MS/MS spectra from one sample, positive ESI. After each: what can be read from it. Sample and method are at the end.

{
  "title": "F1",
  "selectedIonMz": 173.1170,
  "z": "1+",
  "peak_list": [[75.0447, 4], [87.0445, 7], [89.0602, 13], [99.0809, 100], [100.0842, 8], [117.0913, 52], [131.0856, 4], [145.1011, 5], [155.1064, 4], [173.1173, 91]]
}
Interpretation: Composition C9H17O3+; not identified further. Estimated probability 0.99. RT 174 s.
Annotated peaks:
75.0447 = C3H7O2+ loss of C6H10O
87.0445 = C4H7O2+ loss of C5H10O
89.0602 = C4H9O2+ loss of C5H8O
99.0809 = C6H11O+ loss of C3H6O2
117.0913 = C6H13O2+ loss of C3H4O
155.1064 = C9H15O2+ loss of H2O
173.1173 = C9H17O3+ (precursor)

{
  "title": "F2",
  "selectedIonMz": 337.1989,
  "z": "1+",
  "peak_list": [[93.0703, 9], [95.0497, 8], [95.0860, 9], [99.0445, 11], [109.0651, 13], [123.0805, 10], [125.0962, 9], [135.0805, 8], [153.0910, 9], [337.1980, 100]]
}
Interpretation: No annotation. RT 200 s.

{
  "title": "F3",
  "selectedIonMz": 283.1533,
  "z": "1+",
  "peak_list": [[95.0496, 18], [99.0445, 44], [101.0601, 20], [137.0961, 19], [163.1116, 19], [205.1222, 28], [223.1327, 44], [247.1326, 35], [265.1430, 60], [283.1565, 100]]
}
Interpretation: No annotation. RT 182 s.

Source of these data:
Listed for the study as a whole: Homo sapiens, environmental samples
Instrument: Orbitrap (Q-Exactive)
Preparation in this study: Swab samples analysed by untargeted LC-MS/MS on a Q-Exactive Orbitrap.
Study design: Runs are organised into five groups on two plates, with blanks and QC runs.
Run details: material: swab
